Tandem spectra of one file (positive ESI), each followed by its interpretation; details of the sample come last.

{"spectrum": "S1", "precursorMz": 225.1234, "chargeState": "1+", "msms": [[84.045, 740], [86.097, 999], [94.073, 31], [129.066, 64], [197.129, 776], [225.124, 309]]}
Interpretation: Fragments: 197.129 C10H17N2O2+, 86.097 C5H12N+, 84.045 C4H6NO+. Composition C11H17N2O3+; not identified further. Class: Carboxylic acids and derivatives. tR 6.0 min.
Possible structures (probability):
  Pyroglutamylleucine, CC(C)CC(NC(=O)C1CCC(=O)N1)C(=O)O as [M+H-H2O]+, p=14%
  CC(C)CC1NC(=O)C(CCC(=O)O)NC1=O as [M+H-H2O]+, p=13%
  CC(C)CC1NC(=O)C2CC(=O)CN2C1=O as [M+H]+ (in silico), p=3%
  not listed, p=70%

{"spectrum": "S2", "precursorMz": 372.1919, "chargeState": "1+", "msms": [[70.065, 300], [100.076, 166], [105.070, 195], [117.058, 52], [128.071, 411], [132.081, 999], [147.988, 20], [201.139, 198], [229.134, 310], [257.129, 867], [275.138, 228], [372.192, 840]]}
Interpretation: Fragment formulas: 257.129 C15H17N2O2+, 132.081 C9H10N+, 128.071 C6H10NO2+. Likely formula C20H25N3O4 ([M+H]+, ion C20H26N3O4+). Class: Carboxylic acids and derivatives. tR 11.9 min.

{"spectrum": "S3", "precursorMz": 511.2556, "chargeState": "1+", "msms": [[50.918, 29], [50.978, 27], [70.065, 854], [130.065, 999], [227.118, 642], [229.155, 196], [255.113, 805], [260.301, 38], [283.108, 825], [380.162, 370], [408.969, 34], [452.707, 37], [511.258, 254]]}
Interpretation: Peaks explained: 283.108 C16H15N2O3+, 255.113 C15H15N2O2+, 130.065 C9H8N+, 70.065 C4H8N+. Likely formula C27H34N4O6 ([M+H]+, ion C27H35N4O6+). tR 16.1 min.

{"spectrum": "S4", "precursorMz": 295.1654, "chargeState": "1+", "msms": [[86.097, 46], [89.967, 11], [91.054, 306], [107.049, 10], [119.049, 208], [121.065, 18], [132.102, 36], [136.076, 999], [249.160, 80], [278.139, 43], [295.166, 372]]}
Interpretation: Fragment formulas: 278.139 C15H20NO4+, 249.160 C14H21N2O2+, 136.076 C8H10NO+, 119.049 C8H7O+, 91.054 C7H7+, 86.097 C5H12N+. H-Tyr-Leu-OH, CC(C)CC(NC(=O)C(N)Cc1ccc(O)cc1)C(=O)O or a close isomer (C15H22N2O4, [M+H]+). Class: Carboxylic acids and derivatives. tR 6.1 min.
Possible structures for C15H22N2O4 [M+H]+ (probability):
  H-Tyr-Leu-OH, CC(C)CC(NC(=O)C(N)Cc1ccc(O)cc1)C(=O)O, p=20%
  H-Tyr-Ile-OH, CCC(C)C(NC(=O)C(N)Cc1ccc(O)cc1)C(=O)O, p=9%
  not listed, p=71%

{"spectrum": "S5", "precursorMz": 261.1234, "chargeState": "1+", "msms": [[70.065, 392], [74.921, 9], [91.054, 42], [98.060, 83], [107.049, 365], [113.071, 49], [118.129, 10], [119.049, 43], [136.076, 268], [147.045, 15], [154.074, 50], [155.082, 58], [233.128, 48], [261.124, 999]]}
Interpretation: Assigned ions: 136.076 C8H10NO+, 107.049 C7H7O+, 98.060 C5H8NO+, 70.065 C4H8N+. Level 2: cyclo(tyrosyl-prolyl) | C14H16N2O3 | [M+H]+ | c1(O)ccc(CC2N=C(O)C3CCCN3C2=O)cc1. Class: Organic acids and derivatives / Carboxylic acids and derivatives. tR 6.2 min.

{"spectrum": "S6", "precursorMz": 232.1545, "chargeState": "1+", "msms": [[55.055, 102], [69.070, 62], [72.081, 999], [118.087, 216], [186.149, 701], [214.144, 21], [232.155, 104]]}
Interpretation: Fragments: 186.149 C10H20NO2+, 72.081 C4H10N+. Composition C11H22NO4+; not identified further. Class: Carboxylic acids and derivatives. tR 15.7 min.

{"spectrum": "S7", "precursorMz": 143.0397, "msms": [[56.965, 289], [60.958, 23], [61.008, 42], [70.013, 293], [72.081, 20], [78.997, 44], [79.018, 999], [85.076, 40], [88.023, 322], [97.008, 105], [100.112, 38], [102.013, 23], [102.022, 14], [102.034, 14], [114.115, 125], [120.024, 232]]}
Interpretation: No confident match or formula. tR 13.5 min.

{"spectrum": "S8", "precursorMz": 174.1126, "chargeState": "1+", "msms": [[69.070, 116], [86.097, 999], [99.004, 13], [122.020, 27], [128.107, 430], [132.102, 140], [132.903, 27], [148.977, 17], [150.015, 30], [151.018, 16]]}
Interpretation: Main product ions: 132.102 C6H14NO2+, 128.107 C7H14NO+, 86.097 C5H12N+, 69.070 C5H9+. Likely formula C8H15NO3 ([M+H]+, ion C8H16NO3+). Class: Carboxylic acids and derivatives. tR 9.0 min.
Possible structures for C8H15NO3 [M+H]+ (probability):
  N-acetyl-l-leucine, CC(=O)NC(CC(C)C)C(=O)O, p=19%
  N-Acetyl-allo-isoleucine, CCC(C)C(NC(C)=O)C(=O)O, p=12%
  N-acetyl-d-norleucine, CCCCC(NC(C)=O)C(=O)O, p=10%
  not listed, p=59%

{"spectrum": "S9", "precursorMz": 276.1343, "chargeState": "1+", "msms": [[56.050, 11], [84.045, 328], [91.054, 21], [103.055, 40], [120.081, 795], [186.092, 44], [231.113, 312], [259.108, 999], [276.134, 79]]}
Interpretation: Fragments: 259.108 C14H15N2O3+, 120.081 C8H10N+, 84.045 C4H6NO+. Composition C14H18N3O3+; not identified further. Class: Carboxylic acids and derivatives. tR 6.1 min.
Possible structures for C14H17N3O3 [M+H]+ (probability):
  Cyclo(S-Phe-S-Gln), NC(=O)CCC1NC(=O)C(Cc2ccccc2)NC1=O, p=30%
  not listed, p=70%

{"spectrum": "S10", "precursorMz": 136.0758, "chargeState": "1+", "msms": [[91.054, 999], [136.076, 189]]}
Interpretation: Composition C8H10NO+; not identified further. This ion alone may not settle the call. tR 8.2 min.

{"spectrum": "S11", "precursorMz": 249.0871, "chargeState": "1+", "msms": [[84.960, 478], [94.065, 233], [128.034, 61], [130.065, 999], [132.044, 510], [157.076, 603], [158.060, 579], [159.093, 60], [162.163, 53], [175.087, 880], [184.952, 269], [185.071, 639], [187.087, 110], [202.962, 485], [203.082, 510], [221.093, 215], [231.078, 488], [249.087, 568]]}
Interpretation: Fragment formulas: 185.071 C11H9N2O+, 175.087 C10H11N2O+, 130.065 C9H8N+. Composition C12H13N2O4+; not identified further. tR 7.4 min.

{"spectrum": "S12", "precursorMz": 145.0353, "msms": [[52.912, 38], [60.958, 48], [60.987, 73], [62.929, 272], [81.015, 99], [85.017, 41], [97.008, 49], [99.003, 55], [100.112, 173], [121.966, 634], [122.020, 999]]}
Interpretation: Not annotated. tR 16.8 min.

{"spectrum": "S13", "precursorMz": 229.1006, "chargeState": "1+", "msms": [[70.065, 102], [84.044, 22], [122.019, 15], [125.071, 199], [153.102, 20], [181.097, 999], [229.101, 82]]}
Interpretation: Composition C10H17N2O2S+; not identified further. tR 7.7 min.

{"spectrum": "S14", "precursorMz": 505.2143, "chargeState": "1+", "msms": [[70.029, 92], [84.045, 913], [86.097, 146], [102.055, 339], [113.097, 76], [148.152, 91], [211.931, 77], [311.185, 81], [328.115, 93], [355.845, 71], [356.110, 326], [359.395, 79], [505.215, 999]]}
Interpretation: Peaks explained: 356.110 C14H18N3O8+, 328.115 C13H18N3O7+, 102.055 C4H8NO2+, 86.097 C5H12N+, 84.045 C4H6NO+, 70.029 C3H4NO+. Likely formula C20H32N4O11 ([M+H]+, ion C20H33N4O11+). Class: Polypeptides. tR 5.8 min.
Possible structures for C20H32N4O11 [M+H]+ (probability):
  CC(C)CC(NC(=O)C(CCC(=O)O)NC(=O)C(CC(=O)O)NC(=O)C(N)CCC(=O)O)C(=O)O (in silico), p=7%
  CCC(C)C(NC(=O)C(CCC(=O)O)NC(=O)C(CC(=O)O)NC(=O)C(N)CCC(=O)O)C(=O)O (in silico), p=4%
  not listed, p=89%

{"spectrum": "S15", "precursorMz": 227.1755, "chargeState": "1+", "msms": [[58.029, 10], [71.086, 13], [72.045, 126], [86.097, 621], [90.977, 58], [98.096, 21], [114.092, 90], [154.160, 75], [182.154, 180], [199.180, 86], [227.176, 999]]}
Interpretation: Main product ions: 182.154 C11H20NO+, 86.097 C5H12N+, 72.045 C3H6NO+. Composition C12H23N2O2+; not identified further. Class: Carboxylic acids and derivatives. tR 15.5 min.

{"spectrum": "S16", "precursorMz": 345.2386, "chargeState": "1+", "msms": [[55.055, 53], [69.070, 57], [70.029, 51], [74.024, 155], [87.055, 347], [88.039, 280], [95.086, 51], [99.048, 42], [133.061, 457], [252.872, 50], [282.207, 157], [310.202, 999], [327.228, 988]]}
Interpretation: Fragment formulas: 327.228 C17H31N2O4+, 310.202 C17H28NO4+, 282.207 C16H28NO3+, 133.061 C4H9N2O3+, 88.039 C3H6NO2+, 87.055 C3H7N2O+. Likely formula C17H32N2O5 ([M+H]+, ion C17H33N2O5+). Class: Carboxylic acids and derivatives. tR 16.0 min.

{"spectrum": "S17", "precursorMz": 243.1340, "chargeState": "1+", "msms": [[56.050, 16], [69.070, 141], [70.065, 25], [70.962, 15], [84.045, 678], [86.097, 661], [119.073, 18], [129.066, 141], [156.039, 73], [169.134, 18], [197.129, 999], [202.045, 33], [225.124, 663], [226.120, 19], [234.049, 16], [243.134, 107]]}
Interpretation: Main product ions: 225.124 C11H17N2O3+, 197.129 C10H17N2O2+, 129.066 C5H9N2O2+, 86.097 C5H12N+, 84.045 C4H6NO+, 69.070 C5H9+. Likely formula C11H18N2O4 ([M+H]+, ion C11H19N2O4+). tR 6.9 min.
Possible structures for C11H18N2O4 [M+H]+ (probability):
  3-(5-butan-2-yl-3,6-dioxopiperazin-2-yl)propanoic acid, CCC(C)C1NC(=O)C(CCC(=O)O)NC1=O, p=4%
  PyroglutamylIsoleucine, CCC(C)C(NC(=O)C1CCC(=O)N1)C(=O)O, p=4%
  Pyroglutamylleucine, CC(C)CC(NC(=O)C1CCC(=O)N1)C(=O)O, p=4%
  not listed, p=88%

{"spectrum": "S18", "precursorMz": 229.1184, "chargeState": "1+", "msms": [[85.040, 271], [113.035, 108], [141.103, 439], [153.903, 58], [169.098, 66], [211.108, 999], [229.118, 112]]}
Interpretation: Assigned ions: 211.108 C10H15N2O3+, 141.103 C7H13N2O+. Likely formula C10H16N2O4 ([M+H]+, ion C10H17N2O4+). Class: Carboxylic acids and derivatives. tR 6.3 min.
Possible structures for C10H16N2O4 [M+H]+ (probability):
  CC(C)CC1NC(=O)C(CC(=O)O)NC1=O, p=21%
  2-(5-butan-2-yl-3,6-dioxopiperazin-2-yl)acetic acid, CCC(C)C1NC(=O)C(CC(=O)O)NC1=O (in silico), p=4%
  not listed, p=75%

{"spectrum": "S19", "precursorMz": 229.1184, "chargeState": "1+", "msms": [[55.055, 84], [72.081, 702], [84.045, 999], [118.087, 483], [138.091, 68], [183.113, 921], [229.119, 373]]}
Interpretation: Fragment formulas: 183.113 C9H15N2O2+, 84.045 C4H6NO+. Composition C10H17N2O4+; not identified further. Class: Carboxylic acids and derivatives. tR 5.8 min.
Possible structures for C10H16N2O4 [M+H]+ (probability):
  Pyroglutamylvaline, CC(C)C(NC(=O)C1CCC(=O)N1)C(=O)O, p=29%
  3-(3,6-dioxo-5-propan-2-ylpiperazin-2-yl)propanoic acid, CC(C)C1NC(=O)C(CCC(=O)O)NC1=O, p=7%
  not listed, p=64%

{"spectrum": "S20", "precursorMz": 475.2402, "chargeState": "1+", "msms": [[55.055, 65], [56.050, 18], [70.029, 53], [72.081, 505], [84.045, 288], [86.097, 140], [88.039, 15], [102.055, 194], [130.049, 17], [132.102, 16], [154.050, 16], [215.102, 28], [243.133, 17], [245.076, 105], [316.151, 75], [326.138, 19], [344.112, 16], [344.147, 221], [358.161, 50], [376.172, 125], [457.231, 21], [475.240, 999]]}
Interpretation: Main product ions: 376.172 C15H26N3O8+, 344.147 C14H22N3O7+, 102.055 C4H8NO2+, 86.097 C5H12N+, 84.045 C4H6NO+, 72.081 C4H10N+. Likely formula C20H34N4O9 ([M+H]+, ion C20H35N4O9+). Class: Polypeptides. tR 6.4 min.

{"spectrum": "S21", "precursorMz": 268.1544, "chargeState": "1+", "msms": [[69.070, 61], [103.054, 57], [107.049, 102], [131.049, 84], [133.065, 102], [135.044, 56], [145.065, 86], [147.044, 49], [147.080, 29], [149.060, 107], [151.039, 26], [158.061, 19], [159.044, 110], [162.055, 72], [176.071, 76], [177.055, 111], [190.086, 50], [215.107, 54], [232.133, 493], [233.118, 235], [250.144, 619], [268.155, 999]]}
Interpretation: Assigned ions: 250.144 C14H20NO3+, 232.133 C14H18NO2+. Composition C14H22NO4+; not identified further. tR 13.2 min.

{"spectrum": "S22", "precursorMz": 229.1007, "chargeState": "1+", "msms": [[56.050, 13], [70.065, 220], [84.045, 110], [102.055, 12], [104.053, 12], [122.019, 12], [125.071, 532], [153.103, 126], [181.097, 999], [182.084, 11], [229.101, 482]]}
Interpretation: Fragment formulas: 181.097 C9H13N2O2+, 125.071 C6H9N2O+, 70.065 C4H8N+. Composition C10H17N2O2S+; not identified further. tR 7.1 min.

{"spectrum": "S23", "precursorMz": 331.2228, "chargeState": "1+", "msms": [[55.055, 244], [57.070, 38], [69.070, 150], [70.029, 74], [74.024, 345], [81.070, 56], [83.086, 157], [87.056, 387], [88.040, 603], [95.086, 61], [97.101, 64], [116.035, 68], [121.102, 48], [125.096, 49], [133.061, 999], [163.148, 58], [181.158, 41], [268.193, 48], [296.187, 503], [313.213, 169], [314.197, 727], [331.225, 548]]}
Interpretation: Likely formula C16H30N2O5 ([M+H]+, ion C16H31N2O5+). Class: Carboxylic acids and derivatives. tR 16.5 min.

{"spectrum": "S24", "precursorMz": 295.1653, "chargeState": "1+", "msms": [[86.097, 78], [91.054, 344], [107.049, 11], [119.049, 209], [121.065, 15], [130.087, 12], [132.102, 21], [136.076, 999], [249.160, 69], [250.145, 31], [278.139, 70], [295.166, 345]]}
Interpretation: Peaks explained: 136.076 C8H10NO+, 119.049 C8H7O+, 91.054 C7H7+. Putatively H-Tyr-Leu-OH (C15H22N2O4, [M+H]+): CC(C)CC(NC(=O)C(N)Cc1ccc(O)cc1)C(=O)O Could also be H-Tyr-Ile-OH (CCC(C)C(NC(=O)C(N)Cc1ccc(O)cc1)C(=O)O). (Carboxylic acids and derivatives). tR 8.4 min.

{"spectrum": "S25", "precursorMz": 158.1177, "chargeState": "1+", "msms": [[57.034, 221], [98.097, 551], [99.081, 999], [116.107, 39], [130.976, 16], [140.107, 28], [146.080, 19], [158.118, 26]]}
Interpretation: Fragments: 99.081 C6H11O+, 98.097 C6H12N+, 57.034 C3H5O+. Likely formula C8H15NO2 ([M+H]+, ion C8H16NO2+). tR 6.5 min.

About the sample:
Sample origin: Camellia sinensis
MS platform: Thermo Q-Exactive Focus
Material: dark tea leaves
Title: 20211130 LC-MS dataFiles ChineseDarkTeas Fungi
